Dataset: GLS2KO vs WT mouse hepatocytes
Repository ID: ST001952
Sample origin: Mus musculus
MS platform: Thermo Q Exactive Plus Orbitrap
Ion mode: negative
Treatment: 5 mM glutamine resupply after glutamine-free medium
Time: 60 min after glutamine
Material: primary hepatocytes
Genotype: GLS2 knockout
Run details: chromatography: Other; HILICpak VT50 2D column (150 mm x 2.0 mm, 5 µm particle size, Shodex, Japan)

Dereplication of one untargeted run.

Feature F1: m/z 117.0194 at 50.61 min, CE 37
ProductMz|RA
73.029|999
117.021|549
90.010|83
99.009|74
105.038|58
C4H5O4-; most likely C4H6O4 as [M-H]-. No structure assigned. Estimated probability 0.99.
Possible structures for C4H6O4 [M-H]- (probability): Succinic acid, O=C(O)CCC(=O)O, p=0.30 | Methylmalonic acid, CC(C(=O)O)C(=O)O, p=0.04 | other, p=0.66
Fragment ions: 73.029 = C3H5O2- loss of CO2 | 99.009 = C4H3O3- loss of H2O | 117.021 = precursor

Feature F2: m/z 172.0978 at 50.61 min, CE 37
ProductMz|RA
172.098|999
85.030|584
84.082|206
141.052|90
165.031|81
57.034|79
C8H14NO3-; most likely C8H15NO3 as [M-H]-. No structure assigned. Estimated probability 0.96.
Possible structures for C8H15NO3 [M-H]- (probability): CC(C)(C(=O)O)N1CCOCC1, p=0.32 | other, p=0.68
Fragment ions: 57.034 = C3H5O- | 84.082 = C5H10N- loss of C3H4O3 | 85.030 = C4H5O2- loss of C4H9NO | 172.098 = precursor

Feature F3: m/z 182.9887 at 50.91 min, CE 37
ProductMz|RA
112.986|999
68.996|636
Composition C3HF6O2-; not identified further. Class: Organooxygen compounds. Estimated probability 0.99.
Fragment ions: 68.996 = CF3- | 112.986 = C2F3O2- loss of CHF3

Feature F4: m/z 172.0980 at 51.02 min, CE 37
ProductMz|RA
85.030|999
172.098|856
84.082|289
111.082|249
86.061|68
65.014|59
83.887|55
C8H14NO3-; most likely C8H15NO3 as [M-H]-. No structure assigned. Estimated probability 0.98.
Fragment ions: 84.082 = C5H10N- loss of C3H4O3 | 85.030 = C4H5O2- loss of C4H9NO | 86.061 = C4H8NO- loss of C4H6O2 | 111.082 = C7H11O- loss of CH3NO2 | 172.098 = precursor

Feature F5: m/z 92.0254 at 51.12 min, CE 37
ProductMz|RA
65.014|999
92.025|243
C4H2N3-; most likely C4H3N3 as [M-H]-. No structure assigned. Class: Organonitrogen compounds. Estimated probability 0.99.
Possible structures for C4H3N3 [M-H]- (probability): 2-(aminomethylidene)propanedinitrile, N#CC(C#N)=CN, p=0.47 | 2-aminobut-2-enedinitrile, N#CC=C(N)C#N, p=0.05 | 1H-pyrazole-4-carbonitrile, N#Cc1cn[nH]c1, p=0.04 | other, p=0.44
Fragment ions: 65.014 = C3HN2- loss of HCN | 92.025 = precursor

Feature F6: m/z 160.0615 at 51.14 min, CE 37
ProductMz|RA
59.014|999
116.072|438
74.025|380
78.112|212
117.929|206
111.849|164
Composition C6H10NO4-; not identified further. Estimated probability 1.00.
Fragment ions: 59.014 = C2H3O2- | 74.025 = C2H4NO2- loss of C4H6O2 | 116.072 = C5H10NO2- loss of CO2

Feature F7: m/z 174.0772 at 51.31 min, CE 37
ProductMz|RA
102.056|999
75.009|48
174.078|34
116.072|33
C7H12NO4-; most likely C7H13NO4 as [M-H]-. No structure assigned. Estimated probability 0.98.
Fragment ions: 75.009 = C2H3O3- loss of C5H9NO | 102.056 = C4H8NO2- loss of C3H4O2 | 174.078 = precursor

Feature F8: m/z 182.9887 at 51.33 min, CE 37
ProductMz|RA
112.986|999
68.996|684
Composition C3HF6O2-; not identified further. Estimated probability 0.92.
Fragment ions: 68.996 = CF3- | 112.986 = C2F3O2- loss of CHF3

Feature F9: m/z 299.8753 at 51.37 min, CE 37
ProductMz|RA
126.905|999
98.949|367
No confident match or formula.

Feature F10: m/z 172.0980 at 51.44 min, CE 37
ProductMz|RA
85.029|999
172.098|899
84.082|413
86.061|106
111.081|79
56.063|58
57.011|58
C8H14NO3-; most likely C8H15NO3 as [M-H]-. No structure assigned. Estimated probability 0.98.
Possible structures for C8H15NO3 [M-H]- (probability): CC(C)(C(=O)O)N1CCOCC1, p=0.32 | other, p=0.68
Fragment ions: 84.082 = C5H10N- loss of C3H4O3 | 85.029 = C4H5O2- loss of C4H9NO | 86.061 = C4H8NO- loss of C4H6O2 | 111.081 = C7H11O- loss of CH3NO2 | 172.098 = precursor

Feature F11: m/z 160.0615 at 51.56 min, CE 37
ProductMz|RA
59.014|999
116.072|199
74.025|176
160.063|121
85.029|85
C6H10NO4-; most likely C6H11NO4 as [M-H]-. No structure assigned. Estimated probability 0.97.
Possible structures for C6H11NO4 [M-H]- (probability): 4-[acetyl(hydroxy)amino]butanoic acid, CC(=O)N(O)CCCC(=O)O, p=0.26 | other, p=0.74
Fragment ions: 59.014 = C2H3O2- | 74.025 = C2H4NO2- loss of C4H6O2 | 85.029 = C4H5O2- loss of C2H5NO2 | 116.072 = C5H10NO2- loss of CO2 | 160.063 = precursor

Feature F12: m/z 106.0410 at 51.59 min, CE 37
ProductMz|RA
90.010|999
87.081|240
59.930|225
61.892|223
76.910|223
Composition C5H4N3-; not identified further. Estimated probability 0.97.
Fragment ions: 90.010 = C4N3- loss of CH4

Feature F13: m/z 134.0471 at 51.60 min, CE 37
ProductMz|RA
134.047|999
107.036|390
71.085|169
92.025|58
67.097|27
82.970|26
Composition C5H4N5-; not identified further. Estimated probability 1.00.
Fragment ions: 92.025 = C4H2N3- loss of CH2N2 | 107.036 = C4H3N4- loss of HCN | 134.047 = precursor

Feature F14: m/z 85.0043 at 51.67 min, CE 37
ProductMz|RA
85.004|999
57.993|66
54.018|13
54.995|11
C2HN2O2-; most likely C2H2N2O2 as [M-H]-. No structure assigned. Estimated probability 0.93.
Possible structures for C2H2N2O2 [M-H]- (probability): 1-cyano-N-hydroxyformamide, N#CC(=O)NO, p=0.28 | other, p=0.72
Fragment ions: 57.993 = CNO2- loss of HCN | 85.004 = precursor

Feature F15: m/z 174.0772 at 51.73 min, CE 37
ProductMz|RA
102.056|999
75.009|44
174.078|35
C7H12NO4-; most likely C7H13NO4 as [M-H]-. No structure assigned. Estimated probability 0.98.
Fragment ions: 75.009 = C2H3O3- loss of C5H9NO | 102.056 = C4H8NO2- loss of C3H4O2 | 174.078 = precursor

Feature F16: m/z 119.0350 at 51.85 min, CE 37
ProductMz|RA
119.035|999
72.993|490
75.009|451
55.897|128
Composition C4H7O4-; not identified further. Estimated probability 1.00.
Fragment ions: 72.993 = C2HO3- loss of C2H6O | 75.009 = C2H3O3- loss of C2H4O | 119.035 = precursor

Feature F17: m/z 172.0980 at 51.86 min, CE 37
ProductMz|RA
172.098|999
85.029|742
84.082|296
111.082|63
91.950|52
C8H14NO3-; most likely C8H15NO3 as [M-H]-. No structure assigned. Estimated probability 0.98.
Fragment ions: 84.082 = C5H10N- loss of C3H4O3 | 85.029 = C4H5O2- loss of C4H9NO | 111.082 = C7H11O- loss of CH3NO2 | 172.098 = precursor

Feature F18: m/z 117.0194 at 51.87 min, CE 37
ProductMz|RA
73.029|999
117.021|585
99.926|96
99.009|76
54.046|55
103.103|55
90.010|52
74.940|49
C4H5O4-; most likely C4H6O4 as [M-H]-. No structure assigned. Estimated probability 0.96.
Possible structures for C4H6O4 [M-H]- (probability): Succinic acid, O=C(O)CCC(=O)O, p=0.36 | other, p=0.64
Fragment ions: 73.029 = C3H5O2- loss of CO2 | 99.009 = C4H3O3- loss of H2O | 117.021 = precursor

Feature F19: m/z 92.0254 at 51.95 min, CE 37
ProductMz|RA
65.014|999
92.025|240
C4H2N3-; most likely C4H3N3 as [M-H]-. No structure assigned. Estimated probability 0.99.
Possible structures for C4H3N3 [M-H]- (probability): 2-(aminomethylidene)propanedinitrile, N#CC(C#N)=CN, p=0.47 | 2-aminobut-2-enedinitrile, N#CC=C(N)C#N, p=0.05 | 1H-pyrazole-4-carbonitrile, N#Cc1cn[nH]c1, p=0.04 | other, p=0.44
Fragment ions: 65.014 = C3HN2- loss of HCN | 92.025 = precursor

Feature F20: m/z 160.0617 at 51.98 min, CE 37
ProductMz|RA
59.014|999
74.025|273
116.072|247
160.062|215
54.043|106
Composition C6H10NO4-; not identified further. Estimated probability 0.99.
Fragment ions: 59.014 = C2H3O2- | 74.025 = C2H4NO2- loss of C4H6O2 | 116.072 = C5H10NO2- loss of CO2 | 160.062 = precursor

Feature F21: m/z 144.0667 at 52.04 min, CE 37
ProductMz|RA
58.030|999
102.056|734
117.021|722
C6H10NO3-; most likely C6H11NO3 as [M-H]-. No structure assigned. Estimated probability 1.00.
Possible structures for C6H11NO3 [M-H]- (probability): 4-acetamidobutanoate, CC(=O)NCCCC(=O)O, p=0.31 | 3-acetamidobutanoic acid, CC(=O)NC(C)CC(=O)O, p=0.12 | 2-acetamidobutanoic acid, CCC(NC(C)=O)C(=O)O, p=0.06 | other, p=0.51
Fragment ions: 58.030 = C2H4NO- loss of C4H6O2 | 102.056 = C4H8NO2- loss of C2H2O

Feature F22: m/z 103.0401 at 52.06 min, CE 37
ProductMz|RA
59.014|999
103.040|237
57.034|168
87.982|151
Composition C4H7O3-; not identified further. Estimated probability 1.00.
Fragment ions: 57.034 = C3H5O- loss of CH2O2 | 59.014 = C2H3O2- loss of C2H4O | 103.040 = precursor

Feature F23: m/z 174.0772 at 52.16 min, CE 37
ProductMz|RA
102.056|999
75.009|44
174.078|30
C7H12NO4-; most likely C7H13NO4 as [M-H]-. No structure assigned. Estimated probability 0.98.
Fragment ions: 75.009 = C2H3O3- loss of C5H9NO | 102.056 = C4H8NO2- loss of C3H4O2 | 174.078 = precursor

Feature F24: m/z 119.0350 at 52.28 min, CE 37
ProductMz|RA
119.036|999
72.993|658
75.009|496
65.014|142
Composition C4H7O4-; not identified further. Estimated probability 1.00.
Fragment ions: 72.993 = C2HO3- loss of C2H6O | 75.009 = C2H3O3- loss of C2H4O | 119.036 = precursor

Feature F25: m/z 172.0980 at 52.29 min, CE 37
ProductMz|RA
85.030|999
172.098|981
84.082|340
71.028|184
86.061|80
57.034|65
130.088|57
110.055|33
C8H14NO3-; most likely C8H15NO3 as [M-H]-. No structure assigned. Estimated probability 0.98.
Possible structures for C8H15NO3 [M-H]- (probability): CC(C)(C(=O)O)N1CCOCC1, p=0.32 | other, p=0.68
Fragment ions: 57.034 = C3H5O- | 84.082 = C5H10N- loss of C3H4O3 | 85.030 = C4H5O2- loss of C4H9NO | 86.061 = C4H8NO- loss of C4H6O2 | 130.088 = C6H12NO2- loss of C2H2O | 172.098 = precursor

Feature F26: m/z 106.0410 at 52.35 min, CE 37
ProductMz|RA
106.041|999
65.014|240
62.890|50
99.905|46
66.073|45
Composition C5H4N3-; not identified further. Estimated probability 0.92.
Fragment ions: 65.014 = C3HN2- loss of C2H3N | 106.041 = precursor

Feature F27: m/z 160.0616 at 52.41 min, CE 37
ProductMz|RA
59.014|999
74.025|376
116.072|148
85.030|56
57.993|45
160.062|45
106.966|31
Composition C6H10NO4-; not identified further. Estimated probability 1.00.
Fragment ions: 57.993 = CNO2- | 59.014 = C2H3O2- | 74.025 = C2H4NO2- loss of C4H6O2 | 85.030 = C4H5O2- loss of C2H5NO2 | 116.072 = C5H10NO2- loss of CO2 | 160.062 = precursor

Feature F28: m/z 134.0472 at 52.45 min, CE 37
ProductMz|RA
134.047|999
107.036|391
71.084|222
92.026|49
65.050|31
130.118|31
Composition C5H4N5-; not identified further. Estimated probability 1.00.
Fragment ions: 92.026 = C4H2N3- loss of CH2N2 | 107.036 = C4H3N4- loss of HCN | 134.047 = precursor

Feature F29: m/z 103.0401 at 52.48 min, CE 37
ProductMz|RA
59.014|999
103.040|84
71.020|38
Composition C4H7O3-; not identified further. Estimated probability 1.00.
Fragment ions: 59.014 = C2H3O2- loss of C2H4O | 103.040 = precursor

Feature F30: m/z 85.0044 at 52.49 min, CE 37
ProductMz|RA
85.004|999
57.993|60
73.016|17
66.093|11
C2HN2O2-; most likely C2H2N2O2 as [M-H]-. No structure assigned. Estimated probability 0.91.
Possible structures for C2H2N2O2 [M-H]- (probability): 1-cyano-N-hydroxyformamide, N#CC(=O)NO, p=0.26 | other, p=0.74
Fragment ions: 57.993 = CNO2- loss of HCN | 85.004 = precursor

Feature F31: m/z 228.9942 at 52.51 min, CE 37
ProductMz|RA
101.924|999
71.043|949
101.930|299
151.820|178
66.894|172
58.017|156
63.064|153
Unknown.

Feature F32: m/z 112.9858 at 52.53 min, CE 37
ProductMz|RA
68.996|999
Composition C2F3O2-; not identified further. Possibly formed in the source. Estimated probability 0.93.
Fragment ions: 68.996 = CF3- loss of CO2

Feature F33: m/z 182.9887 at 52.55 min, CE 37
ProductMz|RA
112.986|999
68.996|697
Composition C3HF6O2-; not identified further. Estimated probability 0.99.
Fragment ions: 68.996 = CF3- | 112.986 = C2F3O2- loss of CHF3

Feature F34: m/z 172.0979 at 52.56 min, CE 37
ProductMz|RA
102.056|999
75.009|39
C8H14NO3-; most likely C8H15NO3 as [M-H]-. No structure assigned. Class: Carboxylic acids and derivatives. Estimated probability 0.98.
Fragment ions: 102.056 = C4H8NO2- loss of C4H6O

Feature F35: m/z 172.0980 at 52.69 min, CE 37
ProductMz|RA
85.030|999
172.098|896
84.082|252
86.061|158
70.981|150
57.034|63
C8H14NO3-; most likely C8H15NO3 as [M-H]-. No structure assigned. Estimated probability 0.98.
Possible structures for C8H15NO3 [M-H]- (probability): CC(C)(C(=O)O)N1CCOCC1, p=0.33 | other, p=0.67
Fragment ions: 57.034 = C3H5O- | 84.082 = C5H10N- loss of C3H4O3 | 85.030 = C4H5O2- loss of C4H9NO | 86.061 = C4H8NO- loss of C4H6O2 | 172.098 = precursor

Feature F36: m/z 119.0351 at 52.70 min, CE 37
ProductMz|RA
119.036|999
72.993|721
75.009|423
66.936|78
Composition C4H7O4-; not identified further. Estimated probability 1.00.
Fragment ions: 72.993 = C2HO3- loss of C2H6O | 75.009 = C2H3O3- loss of C2H4O | 119.036 = precursor

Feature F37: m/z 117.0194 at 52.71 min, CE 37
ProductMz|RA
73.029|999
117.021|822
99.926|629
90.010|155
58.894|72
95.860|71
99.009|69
C4H5O4-; most likely C4H6O4 as [M-H]-. No structure assigned. Estimated probability 0.98.
Possible structures for C4H6O4 [M-H]- (probability): Succinic acid, O=C(O)CCC(=O)O, p=0.37 | other, p=0.63
Fragment ions: 73.029 = C3H5O2- loss of CO2 | 99.009 = C4H3O3- loss of H2O | 117.021 = precursor

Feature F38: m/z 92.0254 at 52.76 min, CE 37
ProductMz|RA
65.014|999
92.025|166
C4H2N3-; most likely C4H3N3 as [M-H]-. No structure assigned. Estimated probability 0.99.
Possible structures for C4H3N3 [M-H]- (probability): 2-(aminomethylidene)propanedinitrile, N#CC(C#N)=CN, p=0.47 | 2-aminobut-2-enedinitrile, N#CC=C(N)C#N, p=0.05 | 1H-pyrazole-4-carbonitrile, N#Cc1cn[nH]c1, p=0.04 | other, p=0.44
Fragment ions: 65.014 = C3HN2- loss of HCN | 92.025 = precursor
